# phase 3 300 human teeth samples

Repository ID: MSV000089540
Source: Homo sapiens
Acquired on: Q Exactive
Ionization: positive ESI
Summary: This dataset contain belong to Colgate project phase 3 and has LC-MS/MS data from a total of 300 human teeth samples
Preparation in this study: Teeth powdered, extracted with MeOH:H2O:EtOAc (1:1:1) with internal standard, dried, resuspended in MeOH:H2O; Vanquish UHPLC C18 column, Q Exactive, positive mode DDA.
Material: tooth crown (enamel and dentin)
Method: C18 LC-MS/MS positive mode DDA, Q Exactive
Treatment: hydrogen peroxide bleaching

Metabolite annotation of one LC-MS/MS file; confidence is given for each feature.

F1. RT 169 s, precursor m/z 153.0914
large (10-100%) at m/z 59.0734; 85.0398; 93.0701 [C7H9+ loss of C2H4O2]; 97.0399; 99.0555; 102.0221; 107.0859 [C8H11+ loss of CH2O2]; 110.0604; 111.0442 [C6H7O2+ loss of C3H6]; 111.0556; 111.0807 [C7H11O+ loss of C2H2O]; 124.0758; 130.0173; 135.0804 [C9H11O+ loss of H2O]; 136.0763; 153.0911 [C9H13O2+ precursor].
small (0-10%) at m/z 58.0657; 95.0491 [C6H7O+ loss of C3H6O].
Assignment: The ion is C9H13O2+. (p = 0.99)

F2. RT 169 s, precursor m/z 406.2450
large (10-100%) at m/z 101.0601 [C5H9O2+]; 109.0649 [C7H9O+]; 123.0808 [C8H11O+]; 169.0863 [C9H13O3+].
small (0-10%) at m/z 70.0655; 86.0966; 97.0650 [C6H9O+]; 99.0442 [C5H7O2+]; 111.0446 [C6H7O2+]; 115.0756 [C6H11O2+]; 120.0810; 121.1015 [C9H13+]; 127.0758 [C7H11O2+]; 127.0870; 139.1120 [C9H15O+]; 155.0819; 165.1030; 170.0896.
Assignment: Likely formula C19H32O8 ([M+NH4]+, ion C19H36NO8+). (p = 0.95)

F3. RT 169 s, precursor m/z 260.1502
large (10-100%) at m/z 95.0856 [C7H11+ loss of C5H11NO5]; 97.0649 [C6H9O+ loss of C6H13NO4]; 109.0650 [C7H9O+ loss of C5H13NO4]; 109.1010 [C8H13+ loss of C4H9NO5]; 111.0443 [C6H7O2+ loss of C6H15NO3]; 113.0599 [C6H9O2+ loss of C6H13NO3]; 115.0755 [C6H11O2+ loss of C6H11NO3]; 123.0808 [C8H11O+ loss of C4H11NO4]; 125.0601 [C7H9O2+ loss of C5H13NO3]; 137.0966 [C9H13O+ loss of C3H9NO4]; 147.0806 [C10H11O+ loss of C2H11NO4]; 165.0913 [C10H13O2+ loss of C2H9NO3]; 167.0708 [C9H11O3+ loss of C3H11NO2]; 179.1067 [C11H15O2+ loss of CH7NO3]; 183.1021 [C10H15O3+ loss of C2H7NO2]; 185.0815 [C9H13O4+ loss of C3H9NO]; 207.1024 [C12H15O3+ loss of 2 H2O + NH3]; 225.1130 [C12H17O4+ loss of H2O + NH3].
Assignment: The ion is C12H22NO5+. (p = 1.00)

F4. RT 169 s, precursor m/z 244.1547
large (10-100%) at m/z 86.0966; 97.0652 [C6H9O+ loss of C6H13NO3]; 99.0442 [C5H7O2+ loss of C7H15NO2]; 101.0597 [C5H9O2+ loss of C7H13NO2]; 107.0857 [C8H11+ loss of C4H11NO4]; 109.0652 [C7H9O+ loss of C5H13NO3]; 111.0443 [C6H7O2+ loss of C6H15NO2]; 113.0599 [C6H9O2+ loss of C6H13NO2]; 121.1014 [C9H13+ loss of C3H9NO4]; 123.0807 [C8H11O+ loss of C4H11NO3]; 135.0805 [C9H11O+ loss of C3H11NO3]; 149.0964 [C10H13O+ loss of C2H9NO3]; 163.1120 [C11H15O+ loss of CH7NO3]; 165.0653; 167.1070 [C10H15O2+ loss of C2H7NO2]; 169.0863 [C9H13O3+ loss of C3H9NO]; 191.1068 [C12H15O2+ loss of 2 H2O + NH3]; 209.1175 [C12H17O3+ loss of H2O + NH3].
Assignment: The ion is C12H22NO4+. (p = 1.00)

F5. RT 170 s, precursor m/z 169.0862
large (10-100%) at m/z 55.0548 [C4H7+ loss of C5H6O3]; 69.0703 [C5H9+ loss of C4H4O3]; 83.0856 [C6H11+ loss of C3H2O3]; 93.0700 [C7H9+ loss of C2H4O3]; 100.1121; 107.0858 [C8H11+ loss of CH2O3]; 111.0807 [C7H11O+ loss of C2H2O2]; 113.0596 [C6H9O2+ loss of C3H4O]; 125.0965 [C8H13O+ loss of CO2]; 138.0918; 153.0912.
small (0-10%) at m/z 71.0495 [C4H7O+ loss of C5H6O2]; 86.0966; 88.9528; 109.0652 [C7H9O+ loss of C2H4O2]; 110.0684; 111.0444 [C6H7O2+ loss of C3H6O]; 124.0838.
Assignment: The ion is C9H13O3+. (p = 1.00)

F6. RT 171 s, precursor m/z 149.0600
large (10-100%) at m/z 105.0337 [C7H5O+ loss of C2H4O]; 131.0497 [C9H7O+ loss of H2O]; 149.0602 [C9H9O2+ precursor].
small (0-10%) at m/z 94.1308; 103.0542 [C8H7+ loss of CH2O2]; 105.0701 [C8H9+ loss of CO2].
Assignment: Likely formula C9H8O2 ([M+H]+, ion C9H9O2+). (p = 0.97)

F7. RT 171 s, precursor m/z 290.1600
large (10-100%) at m/z 95.0856 [C7H11+ loss of C6H13NO6]; 97.0650 [C6H9O+ loss of C7H15NO5]; 101.0598 [C5H9O2+ loss of C8H15NO4]; 109.0652 [C7H9O+ loss of C6H15NO5]; 111.0443 [C6H7O2+ loss of C7H17NO4]; 113.0598 [C6H9O2+ loss of C7H15NO4]; 121.1015 [C9H13+ loss of C4H11NO6]; 123.0807 [C8H11O+ loss of C5H13NO5]; 127.0757 [C7H11O2+ loss of C6H13NO4]; 139.1122 [C9H15O+ loss of C4H9NO5]; 167.1071 [C10H15O2+ loss of C3H9NO4]; 169.0862 [C9H13O3+ loss of C4H11NO3]; 227.1286 [C12H19O4+ loss of CH5NO2]; 237.1118 [C13H17O4+ loss of 2 H2O + NH3].
small (0-10%) at m/z 59.0497 [C3H7O+]; 70.0652; 71.0496 [C4H7O+]; 137.0964 [C9H13O+ loss of C4H11NO5].
Assignment: Likely formula C13H20O6 ([M+NH4]+, ion C13H24NO6+). (p = 0.91)

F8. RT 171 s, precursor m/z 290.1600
large (10-100%) at m/z 59.0497 [C3H7O+]; 70.0655; 95.0856 [C7H11+ loss of C6H13NO6]; 97.0650 [C6H9O+ loss of C7H15NO5]; 99.0442 [C5H7O2+ loss of C8H17NO4]; 101.0600 [C5H9O2+ loss of C8H15NO4]; 109.0650 [C7H9O+ loss of C6H15NO5]; 111.0443 [C6H7O2+ loss of C7H17NO4]; 111.0808 [C7H11O+ loss of C6H13NO5]; 113.0596 [C6H9O2+ loss of C7H15NO4]; 115.0757 [C6H11O2+ loss of C7H13NO4]; 120.0810; 123.0805 [C8H11O+ loss of C5H13NO5]; 125.0600 [C7H9O2+ loss of C6H15NO4]; 131.0709 [C6H11O3+ loss of C7H13NO3]; 157.0861 [C8H13O3+ loss of C5H11NO3]; 169.0863 [C9H13O3+ loss of C4H11NO3]; 171.1019 [C9H15O3+ loss of C4H9NO3].
Assignment: The ion is C13H24NO6+. (p = 0.91)

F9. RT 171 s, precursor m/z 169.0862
large (10-100%) at m/z 81.0701 [C6H9+ loss of C3H4O3]; 109.0650 [C7H9O+ loss of C2H4O2]; 111.0443 [C6H7O2+ loss of C3H6O]; 123.0807 [C8H11O+ loss of CH2O2]; 127.0758 [C7H11O2+ loss of C2H2O]; 169.0871 [C9H13O3+ precursor].
small (0-10%) at m/z 79.0544 [C6H7+ loss of C3H6O3]; 95.0857 [C7H11+ loss of C2H2O3]; 109.1012; 128.0197; 151.0759 [C9H11O2+ loss of H2O].
Assignment: The ion is C9H13O3+. (p = 1.00)

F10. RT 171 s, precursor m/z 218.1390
large (10-100%) at m/z 95.0856 [C7H11+ loss of C3H9NO4]; 97.0651 [C6H9O+ loss of C4H11NO3]; 109.1013 [C8H13+ loss of C2H7NO4]; 113.0599 [C6H9O2+ loss of C4H11NO2]; 123.0808 [C8H11O+ loss of C2H9NO3]; 131.0499; 137.0967 [C9H13O+ loss of CH7NO3]; 155.1070 [C9H15O2+ loss of CH5NO2]; 165.0914 [C10H13O2+ loss of 2 H2O + NH3]; 183.1020 [C10H15O3+ loss of H2O + NH3]; 201.1130 [C10H17O4+ loss of NH3].
small (0-10%) at m/z 119.0860 [C9H11+ loss of CH9NO4]; 141.0916 [C8H13O2+ loss of C2H7NO2]; 155.0702 [C8H11O3+ loss of C2H9NO]; 172.0972 [C8H14NO3+ loss of C2H6O]; 177.1031; 191.1185; 200.1077.
Assignment: The ion is C10H20NO4+. (p = 1.00)

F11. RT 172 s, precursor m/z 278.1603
large (10-100%) at m/z 69.0703 [C5H9+]; 70.0656; 86.0964; 97.0649 [C6H9O+ loss of C6H15NO5]; 101.0600 [C5H9O2+ loss of C7H15NO4]; 115.0756 [C6H11O2+ loss of C6H13NO4]; 123.0806 [C8H11O+ loss of C4H13NO5]; 125.0599 [C7H9O2+ loss of C5H15NO4]; 169.0859 [C9H13O3+ loss of C3H11NO3].
small (0-10%) at m/z 57.0340 [C3H5O+]; 98.0682; 109.0649 [C7H9O+ loss of C5H15NO5]; 111.0439 [C6H7O2+ loss of C6H17NO4]; 113.0599 [C6H9O2+ loss of C6H15NO4]; 141.0910 [C8H13O2+ loss of C4H11NO4]; 143.0705 [C7H11O3+ loss of C5H13NO3]; 164.1187; 165.1024.
Assignment: The ion is C12H24NO6+. (p = 0.99)

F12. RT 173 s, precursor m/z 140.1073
large (10-100%) at m/z 70.0655 [C4H8N+ loss of C4H6O]; 95.0857 [C7H11+ loss of CH3NO]; 98.0602 [C5H8NO+ loss of C3H6]; 112.0760 [C6H10NO+ loss of C2H4]; 140.1074 [C8H14NO+ precursor].
small (0-10%) at m/z 55.0548 [C4H7+ loss of C4H7NO]; 72.0810 [C4H10N+ loss of C4H4O]; 84.0447 [C4H6NO+ loss of C4H8]; 84.0810 [C5H10N+ loss of C3H4O]; 85.0286; 97.0648 [C6H9O+ loss of C2H5N]; 97.1012 [C7H13+ loss of HNCO]; 98.0966 [C6H12N+ loss of C2H2O]; 111.9684; 112.1124 [C7H14N+ loss of CO]; 121.1015; 122.0966 [C8H12N+ loss of H2O]; 123.0808 [C8H11O+ loss of NH3].
Assignment: The ion is C8H14NO+. (p = 1.00)

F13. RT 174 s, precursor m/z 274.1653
large (10-100%) at m/z 101.0599 [C5H9O2+ loss of C8H15NO3]; 109.0650 [C7H9O+ loss of C6H15NO4]; 111.0443 [C6H7O2+ loss of C7H17NO3]; 111.0807 [C7H11O+ loss of C6H13NO4]; 113.0599 [C6H9O2+ loss of C7H15NO3]; 147.1170 [C11H15+ loss of C2H9NO5]; 151.1122 [C10H15O+ loss of C3H9NO4]; 169.1226 [C10H17O2+ loss of C3H7NO3]; 175.1120 [C12H15O+ loss of CH9NO4]; 193.1229 [C12H17O2+ loss of CH7NO3]; 203.1069 [C13H15O2+ loss of H9NO3]; 211.1331 [C12H19O3+ loss of CH5NO2]; 221.1174 [C13H17O3+ loss of 2 H2O + NH3]; 239.1280 [C13H19O4+ loss of H2O + NH3]; 257.1370.
small (0-10%) at m/z 99.0441 [C5H7O2+ loss of C8H17NO3]; 183.1024 [C10H15O3+ loss of C3H9NO2]; 194.1258.
Assignment: The ion is C13H24NO5+. (p = 1.00)

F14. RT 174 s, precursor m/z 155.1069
large (10-100%) at m/z 55.0548 [C4H7+ loss of C5H8O2]; 67.0546 [C5H7+ loss of C4H8O2]; 69.0703 [C5H9+ loss of C4H6O2]; 81.0702 [C6H9+ loss of C3H6O2]; 95.0495 [C6H7O+ loss of C3H8O]; 95.0856 [C7H11+ loss of C2H4O2]; 97.0648 [C6H9O+ loss of C3H6O]; 99.0445 [C5H7O2+ loss of C4H8]; 99.0554; 109.0650 [C7H9O+ loss of C2H6O]; 109.1015 [C8H13+ loss of CH2O2]; 111.0802 [C7H11O+ loss of C2H4O]; 113.0599 [C6H9O2+ loss of C3H6]; 113.0963 [C7H13O+ loss of C2H2O]; 113.9641; 123.0808 [C8H11O+ loss of CH4O]; 137.0968 [C9H13O+ loss of H2O]; 155.1063 [C9H15O2+ precursor].
Assignment: The ion is C9H15O2+. (p = 1.00)

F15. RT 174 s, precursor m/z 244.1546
large (10-100%) at m/z 81.0701 [C6H9+ loss of C6H13NO4]; 86.0965; 101.0598 [C5H9O2+ loss of C7H13NO2]; 107.0860 [C8H11+ loss of C4H11NO4]; 109.0650 [C7H9O+ loss of C5H13NO3]; 111.0443 [C6H7O2+ loss of C6H15NO2]; 123.0807 [C8H11O+ loss of C4H11NO3]; 123.1168 [C9H15+ loss of C3H7NO4]; 135.0810 [C9H11O+ loss of C3H11NO3]; 147.1172 [C11H15+ loss of CH7NO4]; 151.1120 [C10H15O+ loss of C2H7NO3]; 165.1275 [C11H17O+ loss of CH5NO3]; 169.0863 [C9H13O3+ loss of C3H9NO]; 175.1116; 183.1384 [C11H19O2+ loss of CH3NO2]; 193.1229; 211.1329.
small (0-10%) at m/z 127.0756 [C7H11O2+ loss of C5H11NO2].
Assignment: The ion is C12H22NO4+. (p = 0.91)

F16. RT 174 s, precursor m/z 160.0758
large (10-100%) at m/z 84.0812; 89.0600; 91.0549 [C7H7+ loss of C3H3NO]; 105.0339 [C7H5O+ loss of C3H5N]; 116.0708; 134.0971; 145.0654; 145.1013; 147.0686 [C9H9NO+•].
small (0-10%) at m/z 57.0703.
Assignment: Likely formula C10H9NO ([M+H]+, ion C10H10NO+). (p = 0.73).
Ranked candidates for C10H9NO [M+H]+: 0.16 1-azabicyclo[1.1.0]butan-3-yl(phenyl)methanone, O=C(c1ccccc1)C12CN1C2; 0.07 3-imino-2-methyl-1-phenylprop-2-en-1-one, CC(=C=N)C(=O)c1ccccc1; 0.06 3-methyl-5-phenyl-1,2-oxazole, Cc1cc(-c2ccccc2)on1; 0.71 something else

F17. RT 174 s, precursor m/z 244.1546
large (10-100%) at m/z 86.0966; 97.0649 [C6H9O+ loss of C6H13NO3]; 99.0443 [C5H7O2+ loss of C7H15NO2]; 101.0598 [C5H9O2+ loss of C7H13NO2]; 107.0857 [C8H11+ loss of C4H11NO4]; 109.0649 [C7H9O+ loss of C5H13NO3]; 113.0599 [C6H9O2+ loss of C6H13NO2]; 121.1015 [C9H13+ loss of C3H9NO4]; 123.0808 [C8H11O+ loss of C4H11NO3]; 139.1121 [C9H15O+ loss of C3H7NO3]; 149.0964 [C10H13O+ loss of C2H9NO3]; 163.1121 [C11H15O+ loss of CH7NO3]; 167.1069 [C10H15O2+ loss of C2H7NO2]; 169.0862 [C9H13O3+ loss of C3H9NO]; 181.1228 [C11H17O2+ loss of CH5NO2]; 191.1073 [C12H15O2+ loss of 2 H2O + NH3]; 197.1293; 209.1179 [C12H17O3+ loss of H2O + NH3].
Assignment: The ion is C12H22NO4+. (p = 1.00)

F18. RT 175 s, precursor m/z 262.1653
large (10-100%) at m/z 57.0341 [C3H5O+]; 99.0807 [C6H11O+ loss of C6H13NO4]; 101.0599 [C5H9O2+ loss of C7H15NO3]; 109.0651 [C7H9O+ loss of C5H15NO4]; 113.0600 [C6H9O2+ loss of C6H15NO3]; 123.0808 [C8H11O+ loss of C4H13NO4]; 127.0757 [C7H11O2+ loss of C5H13NO3]; 131.0497 [C9H7O+ loss of C3H17NO4]; 167.1070 [C10H15O2+ loss of C2H9NO3]; 169.0862 [C9H13O3+ loss of C3H11NO2].
small (0-10%) at m/z 97.0649 [C6H9O+ loss of C6H15NO4]; 99.0440 [C5H7O2+ loss of C7H17NO3]; 107.0856 [C8H11+ loss of C4H13NO5]; 111.0808 [C7H11O+ loss of C5H13NO4]; 121.1015 [C9H13+ loss of C3H11NO5]; 125.0959 [C8H13O+ loss of C4H11NO4]; 163.1119 [C11H15O+ loss of CH9NO4]; 227.1278 [C12H19O4+ loss of H2O + NH3].
Assignment: Likely formula C12H20O5 ([M+NH4]+, ion C12H24NO5+). (p = 0.97)

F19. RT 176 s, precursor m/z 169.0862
large (10-100%) at m/z 81.0701 [C6H9+ loss of C3H4O3]; 109.0650 [C7H9O+ loss of C2H4O2]; 111.0443 [C6H7O2+ loss of C3H6O]; 123.0807 [C8H11O+ loss of CH2O2]; 127.0756 [C7H11O2+ loss of C2H2O]; 169.0863 [C9H13O3+ precursor].
small (0-10%) at m/z 79.0545 [C6H7+ loss of C3H6O3]; 95.0857 [C7H11+ loss of C2H2O3]; 151.0759 [C9H11O2+ loss of H2O].
Assignment: The ion is C9H13O3+. (p = 1.00)

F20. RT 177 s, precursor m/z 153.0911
large (10-100%) at m/z 67.0544 [C5H7+ loss of C4H6O2]; 84.0444; 91.0543 [C7H7+ loss of C2H6O2]; 93.0701 [C7H9+ loss of C2H4O2]; 95.0492 [C6H7O+ loss of C3H6O]; 96.0446; 98.0601; 107.0858 [C8H11+ loss of CH2O2]; 109.1018 [C8H13+ loss of CO2]; 110.0605; 110.0967; 111.0687; 111.0807 [C7H11O+ loss of C2H2O]; 124.0762; 125.0964 [C8H13O+ loss of CO]; 130.0173; 135.0806 [C9H11O+ loss of H2O]; 153.0911 [C9H13O2+ precursor].
Assignment: The ion is C9H13O2+. (p = 0.99)

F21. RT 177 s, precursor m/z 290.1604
large (10-100%) at m/z 95.0855 [C7H11+ loss of C6H13NO6]; 97.0650 [C6H9O+ loss of C7H15NO5]; 99.0443 [C5H7O2+ loss of C8H17NO4]; 101.0599 [C5H9O2+ loss of C8H15NO4]; 109.0650 [C7H9O+ loss of C6H15NO5]; 111.0442 [C6H7O2+ loss of C7H17NO4]; 113.0598 [C6H9O2+ loss of C7H15NO4]; 115.0756 [C6H11O2+ loss of C7H13NO4]; 121.1012 [C9H13+ loss of C4H11NO6]; 123.0808 [C8H11O+ loss of C5H13NO5]; 127.0756 [C7H11O2+ loss of C6H13NO4]; 139.1121 [C9H15O+ loss of C4H9NO5]; 167.1070 [C10H15O2+ loss of C3H9NO4]; 169.0862 [C9H13O3+ loss of C4H11NO3]; 209.1179 [C12H17O3+ loss of CH7NO3]; 227.1279 [C12H19O4+ loss of CH5NO2].
small (0-10%) at m/z 120.0814; 153.0914 [C9H13O2+ loss of C4H11NO4].
Assignment: Likely formula C13H20O6 ([M+NH4]+, ion C13H24NO6+). (p = 0.91)

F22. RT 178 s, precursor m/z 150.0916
large (10-100%) at m/z 122.0968 [C8H12N+ loss of CO]; 128.0196; 150.0916 [C9H12NO+ precursor].
small (0-10%) at m/z 80.0497 [C5H6N+ loss of C4H6O]; 82.0139; 86.9930; 100.0246; 105.0339 [C7H5O+ loss of C2H7N]; 105.0701 [C8H9+ loss of CH3NO]; 110.0090; 132.0809 [C9H10N+ loss of H2O].
Assignment: The ion is C9H12NO+. (p = 0.96)

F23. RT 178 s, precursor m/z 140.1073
large (10-100%) at m/z 84.0446 [C4H6NO+ loss of C4H8]; 95.0856 [C7H11+ loss of CH3NO]; 140.1074 [C8H14NO+ precursor].
small (0-10%) at m/z 53.0416; 53.9860; 55.0547 [C4H7+ loss of C4H7NO]; 57.0704 [C4H9+ loss of C4H5NO]; 69.0340 [C4H5O+ loss of C4H9N]; 70.0656 [C4H8N+ loss of C4H6O]; 72.0811 [C4H10N+ loss of C4H4O]; 86.0602 [C4H8NO+ loss of C4H6]; 97.0650 [C6H9O+ loss of C2H5N]; 97.1015 [C7H13+ loss of HNCO]; 98.0600 [C5H8NO+ loss of C3H6]; 98.0964 [C6H12N+ loss of C2H2O]; 112.1126 [C7H14N+ loss of CO]; 122.0969 [C8H12N+ loss of H2O]; 123.0810 [C8H11O+ loss of NH3].
Assignment: The ion is C8H14NO+. (p = 0.98)

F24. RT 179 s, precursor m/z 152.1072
large (10-100%) at m/z 152.1072 [C9H14NO+ precursor].
small (0-10%) at m/z 58.0656 [C3H8N+ loss of C6H6O]; 59.0734; 79.0547 [C6H7+ loss of C3H7NO]; 93.0700 [C7H9+ loss of C2H5NO]; 96.0445 [C5H6NO+ loss of C4H8]; 100.0245; 107.0858 [C8H11+ loss of CH3NO]; 109.1015 [C8H13+ loss of HNCO]; 110.0088; 110.0602 [C6H8NO+ loss of C3H6]; 111.0807 [C7H11O+ loss of C2H3N]; 112.0064; 124.0761 [C7H10NO+ loss of C2H4]; 124.1121 [C8H14N+ loss of CO]; 128.0196; 129.0205; 134.0965 [C9H12N+ loss of H2O].
Assignment: The ion is C9H14NO+. (p = 0.99)

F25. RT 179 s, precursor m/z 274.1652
large (10-100%) at m/z 101.0599 [C5H9O2+ loss of C8H15NO3]; 109.0650 [C7H9O+ loss of C6H15NO4]; 111.0441 [C6H7O2+ loss of C7H17NO3]; 111.0807 [C7H11O+ loss of C6H13NO4]; 113.0599 [C6H9O2+ loss of C7H15NO3]; 147.1172 [C11H15+ loss of C2H9NO5]; 151.1118 [C10H15O+ loss of C3H9NO4]; 169.1225 [C10H17O2+ loss of C3H7NO3]; 175.1121 [C12H15O+ loss of CH9NO4]; 183.1383 [C11H19O2+ loss of C2H5NO3]; 193.1228 [C12H17O2+ loss of CH7NO3]; 203.1075 [C13H15O2+ loss of H9NO3]; 211.1332 [C12H19O3+ loss of CH5NO2]; 221.1175 [C13H17O3+ loss of 2 H2O + NH3]; 239.1280 [C13H19O4+ loss of H2O + NH3].
small (0-10%) at m/z 97.0647 [C6H9O+ loss of C7H15NO4]; 165.1277 [C11H17O+ loss of C2H7NO4]; 169.0865 [C9H13O3+ loss of C4H11NO2].
Assignment: Likely formula C13H20O5 ([M+NH4]+, ion C13H24NO5+). (p = 0.97).
Ranked candidates for C13H20O5 [M+NH4]+: 0.37 CC1CC(C)(C2OC(=O)C(C)C(O)C2C)OC1=O; 0.08 CC(=O)C1(C)CC2(O)CC(C)(C(C)=O)OC2(C)O1; 0.55 something else

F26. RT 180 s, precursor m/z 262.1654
large (10-100%) at m/z 57.0341 [C3H5O+]; 99.0806 [C6H11O+ loss of C6H13NO4]; 101.0599 [C5H9O2+ loss of C7H15NO3]; 109.0649 [C7H9O+ loss of C5H15NO4]; 111.0806 [C7H11O+ loss of C5H13NO4]; 113.0598 [C6H9O2+ loss of C6H15NO3]; 123.0806 [C8H11O+ loss of C4H13NO4]; 127.0757 [C7H11O2+ loss of C5H13NO3]; 169.0859 [C9H13O3+ loss of C3H11NO2].
small (0-10%) at m/z 83.0494 [C5H7O+ loss of C7H17NO4]; 97.0649 [C6H9O+ loss of C6H15NO4]; 111.0446 [C6H7O2+ loss of C6H17NO3]; 114.0635; 125.0595 [C7H9O2+ loss of C5H15NO3]; 139.1116 [C9H15O+ loss of C3H9NO4]; 163.1114 [C11H15O+ loss of CH9NO4]; 181.1226 [C11H17O2+ loss of CH7NO3]; 227.1273 [C12H19O4+ loss of H2O + NH3].
Assignment: Likely formula C12H20O5 ([M+NH4]+, ion C12H24NO5+). (p = 0.98)

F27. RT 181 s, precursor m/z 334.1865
large (10-100%) at m/z 59.0495 [C3H7O+]; 69.0702 [C5H9+]; 85.0285 [C4H5O2+]; 93.0699 [C7H9+]; 97.0649 [C6H9O+]; 99.0441 [C5H7O2+]; 101.0599 [C5H9O2+]; 109.0649 [C7H9O+]; 111.0806 [C7H11O+]; 113.0598 [C6H9O2+]; 115.0756 [C6H11O2+]; 123.0808 [C8H11O+]; 125.0601 [C7H9O2+]; 131.0705 [C6H11O3+]; 139.0760 [C8H11O2+ loss of C7H17NO5]; 150.0633; 169.0864 [C9H13O3+ loss of C6H15NO4]; 193.1225 [C12H17O2+ loss of C3H11NO5].
Assignment: Likely formula C15H24O7 ([M+NH4]+, ion C15H28NO7+). (p = 0.95)

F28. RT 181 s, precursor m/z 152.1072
large (10-100%) at m/z 55.0547 [C4H7+ loss of C5H7NO]; 67.0546 [C5H7+ loss of C4H7NO]; 81.0700 [C6H9+ loss of C3H5NO]; 93.0699 [C7H9+ loss of C2H5NO]; 95.0858 [C7H11+ loss of C2H3NO]; 96.0809 [C6H10N+ loss of C3H4O]; 97.0649 [C6H9O+ loss of C3H5N]; 98.0602 [C5H8NO+ loss of C4H6]; 109.1016 [C8H13+ loss of HNCO]; 111.0554; 111.0807 [C7H11O+ loss of C2H3N]; 112.0758 [C6H10NO+ loss of C3H4]; 123.0811 [C8H11O+ loss of CH3N]; 123.0918; 126.0912 [C7H12NO+ loss of C2H2]; 136.0760 [C8H10NO+ loss of CH4]; 137.0960.
small (0-10%) at m/z 59.0735.
Assignment: The ion is C9H14NO+. (p = 0.97)

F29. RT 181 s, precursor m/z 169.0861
large (10-100%) at m/z 81.0701 [C6H9+ loss of C3H4O3]; 109.0650 [C7H9O+ loss of C2H4O2]; 111.0443 [C6H7O2+ loss of C3H6O]; 123.0808 [C8H11O+ loss of CH2O2]; 127.0757 [C7H11O2+ loss of C2H2O]; 169.0875 [C9H13O3+ precursor].
small (0-10%) at m/z 79.0545 [C6H7+ loss of C3H6O3]; 99.0808 [C6H11O+ loss of C3H2O2]; 123.1169; 151.0753 [C9H11O2+ loss of H2O].
Assignment: The ion is C9H13O3+. (p = 1.00)
